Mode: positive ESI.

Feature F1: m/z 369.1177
strong (>30%): 207.065 [C11H11O4+ (loss of C6H10O5)] 175.039 [C10H7O3+ (loss of C7H14O6)] 119.049 [C8H7O+] 147.044 [C9H7O2+]
medium (5-30%): 91.055 [C7H7+] 81.034 [C5H5O+] 351.107 [C17H19O8+ (loss of H2O)] 69.034 [C4H5O+] 85.029 [C4H5O2+] 70.066 109.029 [C6H5O2+]
weak (<5%): 195.078 369.115 [precursor] 179.070 86.097 127.039 157.040 97.029
ID: The ion is C17H21O9+. (p = 1.00). Energy setting: 27.5.

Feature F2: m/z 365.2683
strong (>30%): 365.268 [precursor]
medium (5-30%): 347.258 [C22H35O3+ (loss of H2O)] 165.091 [C10H13O2+] 57.071 [C4H9+] 155.010 152.083 [C9H12O2+•]
weak (<5%): 263.201 [C17H27O2+ (loss of C5H10O2)] 151.075 [C9H11O2+] 85.065 [C5H9O+] 98.985 123.080 [C8H11O+] 194.130 [C12H18O2+•] 95.086 [C7H11+] 81.070 [C6H9+] 179.107 [C11H15O2+ (loss of C11H22O2)] 109.065 [C7H9O+] 109.101 [C8H13+] 207.139 [C13H19O2+ (loss of C9H18O2)] 69.071 [C5H9+] 71.086 [C5H11+] 67.055 [C5H7+] 107.086 [C8H11+] 135.081 [C9H11O+] 124.088 93.070 [C7H9+] 203.053 55.055 [C4H7+] 85.102 [C6H13+]
ID: C22H37O4+; most likely C22H36O4 as [M+H]+. No structure assigned. (p = 0.96). Energy setting: 27.5.

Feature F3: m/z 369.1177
strong (>30%): 105.034 [C7H5O+]
medium (5-30%): 179.070 [C10H11O3+ (loss of C7H10O6)] 315.086 [C17H15O6+ (loss of 3 H2O)] 207.065 [C11H11O4+ (loss of C6H10O5)] 95.050 [C6H7O+] 208.052 85.029 [C4H5O2+] 123.044 [C7H7O2+] 351.123 79.055 [C6H7+] 247.075 87.045 [C4H7O2+]
weak (<5%): 175.039 [C10H7O3+ (loss of C7H14O6)] 57.034 [C3H5O+] 269.081 [C16H13O4+ (loss of CH8O5)] 53.039 [C4H5+] 91.055 339.122 147.044 300.099 323.092 338.115 71.014
ID: C17H21O9+; most likely C17H20O9 as [M+H]+. No structure assigned. (p = 0.78). Energy setting: 27.5.

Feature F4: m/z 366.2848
strong (>30%): 60.045 [C2H6NO+] 366.285 [precursor] 348.274 [C18H38NO5+ (loss of H2O)] 136.062
medium (5-30%): 330.264 [C18H36NO4+ (loss of 2 H2O)] 204.124 81.070 [C6H9+] 67.055 [C5H7+] 95.086 [C7H11+] 312.253 [C18H34NO3+ (loss of 3 H2O)] 91.055 [C7H7+] 93.070 [C7H9+] 120.081 [C8H10N+] 86.097 [C5H12N+] 79.055 [C6H7+] 70.066 [C4H8N+] 69.071 [C5H9+] 136.076 [C8H10NO+] 105.070 [C8H9+] 109.101 [C8H13+] 84.081 [C5H10N+] 121.101 [C9H13+] 294.242 [C18H32NO2+ (loss of H8O4)]
weak (<5%): 72.081 [C4H10N+] 107.086 [C8H11+] 119.086 [C9H11+] 56.050 [C3H6N+] 135.117 [C10H15+]
ID: C18H40NO6+; most likely C18H39NO6 as [M+H]+. No structure assigned. (p = 0.96). Energy setting: 27.5.

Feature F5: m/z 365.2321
strong (>30%): 291.195 [C18H27O3+ (loss of C3H6O2)] 81.071 [C6H9+] 109.065 [C7H9O+] 79.055 [C6H7+] 69.071 [C5H9+] 365.232 [precursor] 67.055 [C5H7+] 93.070 [C7H9+] 55.055 [C4H7+] 273.185 [C18H25O2+ (loss of C3H8O3)] 223.133 [C13H19O3+ (loss of C8H14O2)] 269.106 91.055 [C7H7+]
medium (5-30%): 56.966 107.086 [C8H11+] 95.086 [C7H11+] 119.086 [C9H11+] 105.070 [C8H9+] 97.029 [C5H5O2+] 95.050 [C6H7O+] 109.102 [C8H13+] 57.034 [C3H5O+] 69.034 [C4H5O+] 133.101 [C10H13+] 97.102 [C7H13+] 145.101 [C11H13+] 125.096 [C8H13O+] 107.049 [C7H7O+]
ID: The ion is C21H33O5+. (p = 1.00). Energy setting: 27.5.

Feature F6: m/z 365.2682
strong (>30%): 365.268 [precursor] 347.258 [C22H35O3+ (loss of H2O)]
medium (5-30%): 165.091 [C10H13O2+] 123.081 [C8H11O+] 319.263 [C21H35O2+ (loss of CH2O2)]
weak (<5%): 305.247 [C20H33O2+ (loss of C2H4O2)] 151.075 [C9H11O2+] 57.071 [C4H9+] 81.071 [C6H9+] 263.200 69.071 [C5H9+] 152.083 95.086 [C7H11+] 67.055 [C5H7+] 85.065 [C5H9O+] 221.153 [C14H21O2+ (loss of C8H16O2)] 348.261 93.070 [C7H9+] 107.086 [C8H11+] 179.106 [C11H15O2+ (loss of C11H22O2)] 109.065 135.080 55.055 79.055 208.146
ID: The ion is C22H37O4+. (p = 0.99). Energy setting: 27.5.

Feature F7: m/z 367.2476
strong (>30%): 95.050 [C6H7O+] 275.200 [C18H27O2+ (loss of C3H8O3)] 67.055 [C5H7+] 93.070 [C7H9+] 55.055 [C4H7+] 223.133 [C13H19O3+ (loss of C8H16O2)] 79.055 [C6H7+] 107.086 [C8H11+] 81.070 [C6H9+] 111.044 [C6H7O2+] 83.050 [C5H7O+] 83.086 [C6H11+] 149.096 [C10H13O+] 69.071 [C5H9+] 163.112 [C11H15O+] 121.101 [C9H13+] 95.086 [C7H11+] 91.055 [C7H7+] 105.070 [C8H9+] 119.086 [C9H11+] 57.034 [C3H5O+] 99.045 [C5H7O2+] 367.247 [precursor] 293.211 [C18H29O3+ (loss of C3H6O2)] 145.101 [C11H13+] 55.019 [C3H3O+]
medium (5-30%): 109.101 [C8H13+] 133.101 [C10H13+]
ID: The ion is C21H35O5+. (p = 0.99). Energy setting: 27.5.

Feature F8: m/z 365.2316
strong (>30%): 291.195 [C18H27O3+ (loss of C3H6O2)] 365.231 [precursor] 69.071 [C5H9+]
medium (5-30%): 55.055 [C4H7+] 67.055 [C5H7+] 223.133 [C13H19O3+ (loss of C8H14O2)] 79.055 [C6H7+] 81.071 [C6H9+] 93.070 [C7H9+] 273.184 91.055 [C7H7+] 97.101 [C7H13+] 95.086 [C7H11+] 97.029 [C5H5O2+] 107.086 [C8H11+] 57.034 [C3H5O+] 109.101 [C8H13+] 125.096 [C8H13O+] 69.034 [C4H5O+] 119.085 [C9H11+] 105.070 [C8H9+] 83.086 [C6H11+] 131.086 [C10H11+] 95.050 [C6H7O+] 285.100 121.101 [C9H13+] 81.034 [C5H5O+] 117.070 [C9H9+]
ID: The ion is C21H33O5+. (p = 0.99). Energy setting: 27.5.

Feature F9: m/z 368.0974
strong (>30%): 206.045 [C10H8NO4+ (loss of C6H10O5)] 178.050 [C9H8NO3+ (loss of C7H10O6)]
medium (5-30%): 132.044 [C8H6NO+] 85.029 [C4H5O2+]
ID: The ion is C16H18NO9+. (p = 1.00). Energy setting: 27.5.

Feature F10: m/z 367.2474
strong (>30%): 275.200 [C18H27O2+ (loss of C3H8O3)] 95.050 [C6H7O+] 67.055 [C5H7+] 223.133 [C13H19O3+ (loss of C8H16O2)] 81.070 [C6H9+] 79.055 [C6H7+] 55.055 [C4H7+] 93.070 [C7H9+] 107.086 [C8H11+] 111.044 [C6H7O2+] 149.096 [C10H13O+] 91.055 [C7H7+] 163.112 [C11H15O+] 83.086 [C6H11+] 83.050 [C5H7O+] 121.101 [C9H13+] 105.070 [C8H9+] 95.086 [C7H11+] 69.071 [C5H9+] 367.247 [precursor] 56.966 119.086 [C9H11+] 269.105 145.101 [C11H13+] 57.034 [C3H5O+] 99.045 [C5H7O2+]
medium (5-30%): 293.211 [C18H29O3+ (loss of C3H6O2)] 55.019 [C3H3O+]
ID: The ion is C21H35O5+. (p = 0.99). Energy setting: 27.5.

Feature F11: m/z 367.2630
strong (>30%): 119.086 [C9H11+] 93.070 [C7H9+] 105.070 [C8H9+] 107.086 [C8H11+] 81.071 [C6H9+] 131.086 [C10H11+] 145.101 [C11H13+] 157.101 [C12H13+] 91.055 [C7H7+] 95.086 [C7H11+] 133.101 [C10H13+] 109.101 [C8H13+] 143.085 [C11H11+] 161.096 [C11H13O+] 67.055 [C5H7+] 95.050 [C6H7O+] 121.101 [C9H13+] 159.117 [C12H15+]
medium (5-30%): 79.055 [C6H7+] 209.133 [C16H17+ (loss of C9H18O2)] 171.118 [C13H15+ (loss of C12H20O2)] 55.055 [C4H7+] 185.132 [C14H17+ (loss of C11H18O2)] 147.117 [C11H15+] 129.070 [C10H9+] 69.070 [C5H9+] 142.078 [C11H10+•] 173.132 [C13H17+ (loss of C12H18O2)]
ID: The ion is C25H35O2+. (p = 0.99). Energy setting: 27.5.
Chance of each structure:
CC(C=O)=CC=CC=C(C)C=CC=C(C)C=CC1C(C)=CC(O)CC1(C)C as [M+H]+, p=19%
CC(C=O)=CC=CC=C(C)C=CC=C(C)C=CC1(O)C(C)(C)CCCC1(C)O as [M+H-H2O]+, p=8%
none of these, p=73%

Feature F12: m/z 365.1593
strong (>30%): 105.070 [C8H9+] 93.070 [C7H9+] 107.086 [C8H11+] 69.034 [C4H5O+] 119.086 [C9H11+] 261.148 [C16H21O3+ (loss of C3H4O4)] 243.138 [C16H19O2+ (loss of C3H6O5)] 133.101 [C10H13+] 145.101 [C11H13+] 91.055 [C7H7+] 365.160 [precursor] 147.117 [C11H15+] 81.071 [C6H9+] 175.112 [C12H15O+ (loss of C7H10O6)] 85.029 [C4H5O2+] 81.034 [C5H5O+] 135.117 [C10H15+] 131.085 [C10H11+] 79.055 [C6H7+] 159.116 [C12H15+] 347.149 [C19H23O6+ (loss of H2O)]
medium (5-30%): 157.101 [C12H13+] 117.070 [C9H9+] 95.050 [C6H7O+] 95.086 [C7H11+] 67.055 [C5H7+] 163.112 [C11H15O+] 97.029 [C5H5O2+]
ID: Formula C19H24O7 ([M+H]+), rings plus double bonds: 8. No structure assigned. Energy setting: 27.5.

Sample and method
Species named by the depositors: Opuntia dillenii
Acquired on: Q Exactive
Title: Reference metabolome of Opuntia dillenii, several tissues, redundant spectra removed
